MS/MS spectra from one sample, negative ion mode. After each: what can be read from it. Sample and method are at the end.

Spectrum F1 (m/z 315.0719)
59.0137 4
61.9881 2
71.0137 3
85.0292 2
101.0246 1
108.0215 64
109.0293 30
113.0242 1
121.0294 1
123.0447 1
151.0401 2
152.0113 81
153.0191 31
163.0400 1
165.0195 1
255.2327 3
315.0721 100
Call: Fragment formulas: 153.0191 C7H5O4-, 109.0293 C6H5O2-, 59.0137 C2H3O2-. Likely formula C13H16O9 ([M-H]-, ion C13H15O9-). Likely class: Organooxygen compounds. (p = 1.00). CE 27.5.
Chance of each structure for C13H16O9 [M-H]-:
- gentisic acid 5-O-beta-glucoside, O=C(O)c1cc(OC2OC(CO)C(O)C(O)C2O)ccc1O 0.15
- Protocatechuic acid 4-O-beta-glucoside, O=C(O)c1ccc(OC2OC(CO)C(O)C(O)C2O)c(O)c1 0.04
- 2,3-dihydroxybenzoic acid 3-O-glucoside, O=C(O)c1cccc(OC2OC(CO)C(O)C(O)C2O)c1O 0.03
- 2,5-dihydroxybenzoic acid 2-O-glucoside, O=C(O)c1cc(O)ccc1OC1OC(CO)C(O)C(O)C1O 0.03
- something else 0.75

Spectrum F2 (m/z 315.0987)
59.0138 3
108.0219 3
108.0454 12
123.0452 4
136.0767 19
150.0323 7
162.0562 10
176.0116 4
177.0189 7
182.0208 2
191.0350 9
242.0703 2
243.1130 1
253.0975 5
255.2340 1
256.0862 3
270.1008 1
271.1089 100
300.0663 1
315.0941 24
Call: Assigned ions: 271.1089 C15H15N2O3-, 136.0767 C8H10NO-, 108.0454 C6H6NO-. Formula C16H16N2O5 ([M-H]-), rings plus double bonds: 10. No structure assigned. CE 27.5.

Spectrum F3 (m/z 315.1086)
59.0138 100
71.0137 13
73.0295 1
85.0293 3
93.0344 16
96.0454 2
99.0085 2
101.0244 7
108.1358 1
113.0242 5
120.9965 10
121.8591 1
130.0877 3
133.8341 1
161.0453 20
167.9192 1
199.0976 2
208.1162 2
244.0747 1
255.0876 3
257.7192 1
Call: Neutral formula C12H16O6 ([M+CH3COO]-); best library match phenylglucoside, SMILES OCC1OC(Oc2ccccc2)C(O)C(O)C1O. Isomers are not excluded. (Organic oxygen compounds / Organooxygen compounds). CE 27.5.

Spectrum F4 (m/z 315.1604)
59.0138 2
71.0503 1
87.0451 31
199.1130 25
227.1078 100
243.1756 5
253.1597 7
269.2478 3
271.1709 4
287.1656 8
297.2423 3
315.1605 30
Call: Fragments: 227.1078 C15H15O2-, 87.0451 C4H7O2-. Ion formula C19H23O4-; adduct and structure open. (p = 0.96). CE 27.5.

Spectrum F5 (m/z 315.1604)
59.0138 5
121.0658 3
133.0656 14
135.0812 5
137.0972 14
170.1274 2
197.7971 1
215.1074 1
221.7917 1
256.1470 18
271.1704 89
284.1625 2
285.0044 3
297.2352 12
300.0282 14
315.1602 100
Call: Main product ions: 271.1704 C18H23O2-, 133.0656 C9H9O-. Likely formula C19H24O4 ([M-H]-, ion C19H23O4-). (p = 0.97). CE 27.5.

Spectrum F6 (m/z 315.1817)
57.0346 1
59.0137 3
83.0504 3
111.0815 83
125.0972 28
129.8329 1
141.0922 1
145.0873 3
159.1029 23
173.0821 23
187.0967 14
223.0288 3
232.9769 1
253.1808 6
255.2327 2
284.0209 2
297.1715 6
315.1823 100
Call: Assigned ions: 125.0972 C8H13O-, 111.0815 C7H11O-. Likely formula C16H28O6 ([M-H]-, ion C16H27O6-). Likely class: Fatty Acyls. (p = 0.96). CE 27.5.
Chance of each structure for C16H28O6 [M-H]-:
- O=C(O)CCCCCC1COOC2(CCCCCC2)OOC1 0.07
- O=C(O)CCCCCCCC(=O)OCCCCCCC(=O)O (in silico) 0.05
- something else 0.88

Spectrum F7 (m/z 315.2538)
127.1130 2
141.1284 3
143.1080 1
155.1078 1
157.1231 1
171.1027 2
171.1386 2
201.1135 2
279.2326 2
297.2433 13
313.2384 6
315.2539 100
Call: The precursor loses H2O (water) to 297.2433. [M-H]- of 9,10-Dihydroxystearic acid (C18H36O4); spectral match. CCCCCCCCC(O)C(O)CCCCCCCC(=O)O Chain isomers are possible. (Lipids and lipid-like molecules / Fatty Acyls). CE 27.5.

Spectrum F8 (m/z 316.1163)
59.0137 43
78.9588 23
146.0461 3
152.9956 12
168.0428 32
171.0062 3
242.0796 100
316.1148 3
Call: Peaks explained: 242.0796 C7H17NO6P-, 168.0428 C4H11NO4P-, 152.9956 C3H6O5P-, 78.9588 O3P-, 59.0137 C2H3O2-. C8H20NO6P, seen as [M+CH3COO]-; assigned to Glycero-3-phosphocholine, C[N+](C)(C)CCOP(=O)([O-])OCC(O)CO. Likely class: Glycerophospholipids. (p = 0.99). CE 27.5.
Chance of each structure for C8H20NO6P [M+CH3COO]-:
- Glycero-3-phosphocholine, C[N+](C)(C)CCOP(=O)([O-])OCC(O)CO 0.99
- something else 0.01

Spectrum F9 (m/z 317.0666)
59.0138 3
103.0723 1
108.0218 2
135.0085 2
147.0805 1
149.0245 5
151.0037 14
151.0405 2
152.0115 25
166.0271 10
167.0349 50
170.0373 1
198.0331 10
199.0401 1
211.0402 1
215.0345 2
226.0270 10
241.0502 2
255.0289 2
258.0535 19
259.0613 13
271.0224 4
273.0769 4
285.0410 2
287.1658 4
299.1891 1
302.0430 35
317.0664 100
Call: Fragments: 273.0769 C15H13O5-, 259.0613 C14H11O5-, 241.0502 C14H9O4-, 167.0349 C8H7O4-, 149.0245 C8H5O3-, 59.0138 C2H3O2-. Likely formula C16H14O7 ([M-H]-, ion C16H13O7-). (p = 0.99). CE 27.5.
Chance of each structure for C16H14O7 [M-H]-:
- Cylindol B, COC(=O)c1cc(Oc2ccc(O)c(C(=O)OC)c2)ccc1O 0.07
- cylindol A, COC(=O)c1ccc(O)c(Oc2cc(C(=O)OC)ccc2O)c1 0.04
- something else 0.89

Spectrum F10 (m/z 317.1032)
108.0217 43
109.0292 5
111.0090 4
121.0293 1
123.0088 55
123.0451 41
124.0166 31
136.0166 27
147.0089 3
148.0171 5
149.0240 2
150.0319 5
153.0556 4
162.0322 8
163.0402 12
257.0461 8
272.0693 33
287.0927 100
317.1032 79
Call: Peaks explained: 287.0927 C16H15O5-, 163.0402 C9H7O3-, 123.0451 C7H7O2-. Likely formula C17H18O6 ([M-H]-, ion C17H17O6-). (p = 1.00). CE 27.5.
Chance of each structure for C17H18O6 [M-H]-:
- Erone, COc1cc(C(=O)C(CO)Oc2ccccc2OC)ccc1O 0.46
- COc1cc(C(=O)C(CO)c2ccc(O)c(OC)c2)ccc1O 0.11
- something else 0.43

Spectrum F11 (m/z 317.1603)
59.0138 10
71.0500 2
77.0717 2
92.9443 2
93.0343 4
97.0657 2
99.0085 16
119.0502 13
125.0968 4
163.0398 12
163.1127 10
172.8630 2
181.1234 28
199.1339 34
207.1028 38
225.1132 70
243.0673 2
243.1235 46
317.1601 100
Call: Fragment formulas: 243.1235 C12H19O5-, 225.1132 C12H17O4-, 207.1028 C12H15O3-, 199.1339 C11H19O3-, 181.1234 C11H17O2-, 99.0085 C4H3O3-. Ion formula C15H25O7-; adduct and structure open. (p = 1.00). CE 27.5.

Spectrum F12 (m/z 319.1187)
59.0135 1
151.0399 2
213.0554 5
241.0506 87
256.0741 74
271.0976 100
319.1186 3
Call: Fragment formulas: 271.0976 C16H15O4-, 241.0506 C14H9O4-, 213.0554 C13H9O3-. Ion formula C17H19O6-; adduct and structure open. Likely class: Stilbenes. (p = 0.94). CE 27.5.

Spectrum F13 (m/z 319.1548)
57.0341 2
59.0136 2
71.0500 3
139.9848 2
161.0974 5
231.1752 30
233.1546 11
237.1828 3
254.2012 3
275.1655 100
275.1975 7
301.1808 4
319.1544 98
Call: Main product ions: 275.1655 C17H23O3-, 231.1752 C16H23O-. Ion formula C18H23O5-; adduct and structure open. (p = 0.99). CE 27.5.

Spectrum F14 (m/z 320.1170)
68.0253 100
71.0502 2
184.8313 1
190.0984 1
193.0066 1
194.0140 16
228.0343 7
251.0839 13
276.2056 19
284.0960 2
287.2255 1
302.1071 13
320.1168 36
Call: Assigned ions: 302.1071 C16H17ClN3O-, 251.0839 C14H16ClO2-. C16H19ClN3O2- fits the precursor and fragments; [M-H]- of C16H20ClN3O2. Structure not assigned. CE 27.5.

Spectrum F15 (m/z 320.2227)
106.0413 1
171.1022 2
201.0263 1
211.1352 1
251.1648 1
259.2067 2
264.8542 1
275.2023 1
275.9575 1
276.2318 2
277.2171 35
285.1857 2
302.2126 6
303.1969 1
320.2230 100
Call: Likely formula C19H31NO3 ([M-H]-, ion C19H30NO3-). (p = 0.95). CE 27.5.

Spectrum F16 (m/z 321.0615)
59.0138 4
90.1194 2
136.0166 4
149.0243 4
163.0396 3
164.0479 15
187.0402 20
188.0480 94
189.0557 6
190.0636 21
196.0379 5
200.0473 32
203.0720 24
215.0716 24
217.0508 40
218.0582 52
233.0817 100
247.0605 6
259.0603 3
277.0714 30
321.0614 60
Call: Fragments: 233.0817 C13H13O4-, 217.0508 C12H9O4-. Likely formula C15H14O8 ([M-H]-, ion C15H13O8-). (p = 0.99). CE 27.5.
Chance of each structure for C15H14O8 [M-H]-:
- COc1cc(O)c2c(c1)C(=CC(=O)O)C(C)(CC(=O)O)OC2=O 0.13
- COc1cc(O)c2c(c1)C1(CC(=O)O)OC(=O)CC1(C)OC2=O 0.11
- COc1cc(O)c(C(=O)O)c(C2C(=O)OC(C(=O)O)C=C2C)c1 0.06
- COc1cc(O)c2c(c1)C1(CC(=O)OC1(C)CC(=O)O)OC2=O 0.03
- something else 0.67

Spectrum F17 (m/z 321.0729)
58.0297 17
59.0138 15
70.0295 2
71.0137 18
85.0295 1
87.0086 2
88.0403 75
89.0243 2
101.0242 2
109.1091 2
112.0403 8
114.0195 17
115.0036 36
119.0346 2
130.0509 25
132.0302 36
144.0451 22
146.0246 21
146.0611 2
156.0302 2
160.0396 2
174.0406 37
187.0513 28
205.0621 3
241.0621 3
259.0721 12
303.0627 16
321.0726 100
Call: Fragment formulas: 174.0406 C6H8NO5-, 132.0302 C4H6NO4-, 115.0036 C4H3O4-, 88.0403 C3H6NO2-. Ion formula C14H13N2O7-; adduct and structure open. Likely class: Carboxylic acids and derivatives. (p = 1.00). CE 27.5.

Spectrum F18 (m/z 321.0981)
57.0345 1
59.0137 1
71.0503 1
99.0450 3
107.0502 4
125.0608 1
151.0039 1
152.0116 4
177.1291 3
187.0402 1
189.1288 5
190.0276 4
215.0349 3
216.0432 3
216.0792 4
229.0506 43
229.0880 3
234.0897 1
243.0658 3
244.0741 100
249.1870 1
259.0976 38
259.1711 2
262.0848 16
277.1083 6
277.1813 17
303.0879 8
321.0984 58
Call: Assigned ions: 259.0976 C15H15O4-, 229.0506 C13H9O4-. Likely formula C16H18O7 ([M-H]-, ion C16H17O7-). (p = 0.99). CE 27.5.

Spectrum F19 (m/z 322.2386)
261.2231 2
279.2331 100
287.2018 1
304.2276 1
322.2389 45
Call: Ion formula C19H32NO3-; adduct and structure open. (p = 0.95). CE 27.5.

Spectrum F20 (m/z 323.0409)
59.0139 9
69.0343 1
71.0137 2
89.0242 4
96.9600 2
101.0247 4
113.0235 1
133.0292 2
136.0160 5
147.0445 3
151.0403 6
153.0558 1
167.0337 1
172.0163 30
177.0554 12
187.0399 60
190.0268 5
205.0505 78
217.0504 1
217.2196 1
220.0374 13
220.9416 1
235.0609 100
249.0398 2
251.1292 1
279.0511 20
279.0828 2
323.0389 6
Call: Likely formula C14H12O9 ([M-H]-, ion C14H11O9-). (p = 0.92). CE 27.5.

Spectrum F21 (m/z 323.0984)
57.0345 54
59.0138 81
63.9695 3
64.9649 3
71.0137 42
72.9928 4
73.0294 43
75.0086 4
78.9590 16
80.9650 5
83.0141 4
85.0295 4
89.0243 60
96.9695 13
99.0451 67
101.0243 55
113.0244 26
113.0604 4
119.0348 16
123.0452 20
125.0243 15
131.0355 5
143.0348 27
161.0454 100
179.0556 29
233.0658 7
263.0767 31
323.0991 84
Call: Main product ions: 161.0454 C6H9O5-, 99.0451 C5H7O2-, 59.0138 C2H3O2-. Ion formula C12H19O10-; adduct and structure open. (p = 1.00). CE 27.5.

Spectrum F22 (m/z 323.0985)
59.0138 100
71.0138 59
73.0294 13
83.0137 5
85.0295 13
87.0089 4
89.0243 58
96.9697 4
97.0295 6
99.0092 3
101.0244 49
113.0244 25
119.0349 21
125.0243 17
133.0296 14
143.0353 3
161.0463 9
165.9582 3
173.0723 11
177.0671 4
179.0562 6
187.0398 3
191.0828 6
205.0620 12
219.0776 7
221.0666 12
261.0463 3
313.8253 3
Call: Assigned ions: 89.0243 C3H5O3-, 71.0138 C3H3O2-, 59.0138 C2H3O2-. Ion formula C12H19O10-; adduct and structure open. (p = 1.00). CE 27.5.

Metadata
Source given for the study: Oryza sativa
Instrument: Q Exactive
Data set: Reference metabolome of Oryza sativa, several tissues, redundant spectra removed
